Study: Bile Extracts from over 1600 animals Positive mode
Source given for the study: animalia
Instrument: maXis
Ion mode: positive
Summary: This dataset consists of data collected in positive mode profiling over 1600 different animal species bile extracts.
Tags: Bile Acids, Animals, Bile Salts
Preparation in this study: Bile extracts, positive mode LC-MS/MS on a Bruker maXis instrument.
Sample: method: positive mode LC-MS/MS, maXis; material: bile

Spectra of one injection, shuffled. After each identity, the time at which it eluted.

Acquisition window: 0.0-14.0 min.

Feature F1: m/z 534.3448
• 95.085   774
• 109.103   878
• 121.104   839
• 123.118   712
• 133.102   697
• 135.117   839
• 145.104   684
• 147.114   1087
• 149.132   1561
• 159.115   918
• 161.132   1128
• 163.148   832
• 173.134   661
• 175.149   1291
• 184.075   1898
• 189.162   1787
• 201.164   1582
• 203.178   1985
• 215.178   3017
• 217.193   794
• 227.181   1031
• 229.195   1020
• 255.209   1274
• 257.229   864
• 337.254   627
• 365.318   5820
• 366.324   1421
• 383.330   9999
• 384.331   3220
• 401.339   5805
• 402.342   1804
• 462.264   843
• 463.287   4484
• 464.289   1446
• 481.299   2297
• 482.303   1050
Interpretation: The ion is C27H52NO7S+. Estimated probability 0.99. It comes off at 5.36 min.
Peaks: 481.299 C27H45O5S+ loss of 2 H2O + NH3; 463.287 C27H43O4S+ loss of H9NO3; 384.331 C23H46NOS+ loss of C4H6O6; 383.330 C24H47OS+ loss of C3H5NO6; 257.229 C16H33S+; 255.209 C19H27+; 229.195 C17H25+; 217.193 C16H25+; 215.178 C16H23+; 203.178 C15H23+; 201.164 C15H21+; 189.162 C14H21+; 175.149 C13H19+; 173.134 C10H21S+; 163.148 C12H19+; 161.132 C12H17+; 159.115 C12H15+; 149.132 C11H17+; 145.104 C8H17S+; 135.117 C10H15+; 133.102 C10H13+; 123.118 C9H15+; 95.085 C7H11+

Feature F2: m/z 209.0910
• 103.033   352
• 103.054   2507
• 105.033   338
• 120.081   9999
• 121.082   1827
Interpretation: Ion C10H13N2O3+, likely [M+H]+ of C10H12N2O3; structure open. Estimated probability 0.96. It comes off at 2.45 min.
Peaks: 120.081 C8H10N+ loss of C2H3NO3; 103.054 C8H7+ loss of C2H6N2O3
Chance of each structure for C10H12N2O3 [M+H]+: N-carbamoylphenylalanine, NC(=O)NC(Cc1ccccc1)C(=O)O: 0.46; something else: 0.54

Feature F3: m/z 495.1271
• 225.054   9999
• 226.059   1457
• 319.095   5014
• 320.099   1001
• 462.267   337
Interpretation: Ion C26H23O10+, likely [M+H]+ of C26H22O10; structure open. Estimated probability 0.93. It comes off at 3.73 min.
Peaks: 319.095 C20H15O4+ loss of C6H8O6; 225.054 C14H9O3+
Chance of each structure for C26H22O10 [M+H]+: O=C1OC(c2ccc(O)cc2)(c2ccc(OC3OC(C(=O)O)C(O)C(O)C3O)cc2)c2ccccc21: 0.45; O=CC(O)C(O)C(O)C(O)C(=O)Oc1ccc(C2(c3ccc(O)cc3)OC(=O)c3ccccc32)cc1: 0.08; something else: 0.47

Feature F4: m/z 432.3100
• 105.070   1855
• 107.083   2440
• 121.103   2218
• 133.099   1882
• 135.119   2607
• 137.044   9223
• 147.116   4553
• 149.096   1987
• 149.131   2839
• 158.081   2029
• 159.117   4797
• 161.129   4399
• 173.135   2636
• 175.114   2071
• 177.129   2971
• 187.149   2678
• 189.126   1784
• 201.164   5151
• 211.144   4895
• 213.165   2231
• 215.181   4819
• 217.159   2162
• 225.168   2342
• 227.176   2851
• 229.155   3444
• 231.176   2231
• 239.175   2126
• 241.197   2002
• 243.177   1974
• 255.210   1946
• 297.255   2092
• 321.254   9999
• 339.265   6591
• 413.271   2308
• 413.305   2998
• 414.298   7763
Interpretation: The ion is C26H42NO4+. Estimated probability 1.00. It comes off at 5.12 min.
Peaks: 414.298 C26H40NO3+ loss of H2O; 339.265 C24H35O+ loss of C2H7NO3; 321.254 C24H33+ loss of C2H9NO4; 297.255 C22H33+ loss of C4H9NO4; 255.210 C19H27+ loss of C7H15NO4; 241.197 C18H25+ loss of C8H17NO4; 231.176 C16H23O+; 217.159 C15H21O+; 215.181 C16H23+; 213.165 C16H21+; 201.164 C15H21+; 189.126 C13H17O+; 187.149 C14H19+; 177.129 C12H17O+; 159.117 C12H15+; 158.081 C7H12NO3+; 149.131 C11H17+; 149.096 C10H13O+; 147.116 C11H15+; 105.070 C8H9+

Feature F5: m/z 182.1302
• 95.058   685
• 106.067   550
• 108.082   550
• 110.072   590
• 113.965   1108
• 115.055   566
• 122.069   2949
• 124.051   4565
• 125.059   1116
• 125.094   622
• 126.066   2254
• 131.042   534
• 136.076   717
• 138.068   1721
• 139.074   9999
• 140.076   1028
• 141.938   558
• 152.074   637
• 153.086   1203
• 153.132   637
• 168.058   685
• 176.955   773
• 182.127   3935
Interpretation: Ion C9H16N3O+, likely [M+H]+ of C9H15N3O; structure open. Estimated probability 0.91. It comes off at 2.90 min.
Peaks: 182.127 C9H16N3O+ precursor; 138.068 C6H8N3O+ loss of C3H8; 136.076 C8H10NO+ loss of CH6N2; 126.066 C5H8N3O+ loss of C4H8; 124.051 C5H6N3O+ loss of C4H10; 110.072 C5H8N3+ loss of C4H8O; 108.082 C7H10N+ loss of C2H6N2O; 106.067 C7H8N+ loss of C2H8N2O; 95.058 C5H7N2+ loss of C4H9NO

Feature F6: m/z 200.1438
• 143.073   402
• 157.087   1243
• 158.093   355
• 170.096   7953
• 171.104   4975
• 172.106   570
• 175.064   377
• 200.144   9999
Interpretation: Ion C14H18N+, likely [M+H]+ of C14H17N; structure open. Estimated probability 0.98. It comes off at 4.00 min.
Peaks: 200.144 C14H18N+ precursor; 170.096 C12H12N+ loss of C2H6

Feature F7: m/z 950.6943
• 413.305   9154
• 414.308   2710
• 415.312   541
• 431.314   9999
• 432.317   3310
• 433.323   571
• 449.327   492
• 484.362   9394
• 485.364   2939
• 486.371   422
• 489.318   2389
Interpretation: Ion C54H96NO12+, likely [2M+NH4]+ of C27H46O6; structure open. This ion alone may not settle the call. Estimated probability 0.91. It comes off at 5.23 min.
Peaks: 486.371 C34H48NO+; 449.327 C27H45O5+; 431.314 C27H43O4+; 413.305 C27H41O3+

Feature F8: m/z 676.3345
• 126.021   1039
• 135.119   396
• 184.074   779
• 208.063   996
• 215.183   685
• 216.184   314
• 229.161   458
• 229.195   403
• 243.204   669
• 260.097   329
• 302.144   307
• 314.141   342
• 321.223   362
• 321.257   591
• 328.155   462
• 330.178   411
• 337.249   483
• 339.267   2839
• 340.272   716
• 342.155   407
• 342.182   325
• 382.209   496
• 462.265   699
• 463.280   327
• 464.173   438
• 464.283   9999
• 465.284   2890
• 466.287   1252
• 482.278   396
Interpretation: Ion C32H54NO12S+, likely [M+H]+ of C32H53NO12S; structure open. Estimated probability 0.76. It comes off at 4.35 min.
Peaks: 464.173 C19H30NO12+; 382.209 C16H32NO9+; 339.267 C24H35O+; 337.249 C24H33O+; 330.178 C12H28NO9+; 229.195 C17H25+; 229.161 C13H25OS+; 215.183 C13H27S+; 208.063 C7H14NO4S+; 126.021 C2H8NO3S+
Chance of each structure for C32H53NO12S [M+H]+: CC(CCC(=O)NCCS(=O)(=O)O)C1CCC2C3C(O)CC4CC(OC5OC(C(=O)O)C(O)C(O)C5O)CCC4(C)C3CCC12C (in silico): 0.19; something else: 0.81

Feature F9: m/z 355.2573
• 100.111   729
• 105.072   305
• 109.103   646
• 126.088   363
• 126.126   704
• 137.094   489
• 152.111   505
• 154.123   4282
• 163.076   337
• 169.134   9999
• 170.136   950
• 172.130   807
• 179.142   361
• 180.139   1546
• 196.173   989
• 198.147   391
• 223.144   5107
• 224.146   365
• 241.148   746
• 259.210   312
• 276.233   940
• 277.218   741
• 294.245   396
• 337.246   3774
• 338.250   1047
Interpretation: Tentative composition C19H35N2O4+. Estimated probability 0.81. It comes off at 4.90 min.
Peaks: 337.246 C19H33N2O3+ loss of H2O; 277.218 C18H29O2+ loss of CH6N2O2; 276.233 C18H30NO+ loss of CH5NO3; 223.144 C12H19N2O2+ loss of C7H16O2; 180.139 C11H18NO+ loss of C8H17NO3; 169.134 C9H17N2O+ loss of C10H18O3; 154.123 C9H16NO+; 100.111 C6H14N+

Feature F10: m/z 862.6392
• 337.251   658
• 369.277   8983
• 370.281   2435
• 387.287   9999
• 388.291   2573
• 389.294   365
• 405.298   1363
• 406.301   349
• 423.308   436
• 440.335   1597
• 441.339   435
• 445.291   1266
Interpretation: The ion is C50H88NO10+. This ion alone may not settle the call. Estimated probability 0.91. It comes off at 5.63 min.
Peaks: 405.298 C25H41O4+; 387.287 C25H39O3+; 369.277 C25H37O2+; 337.251 C24H33O+
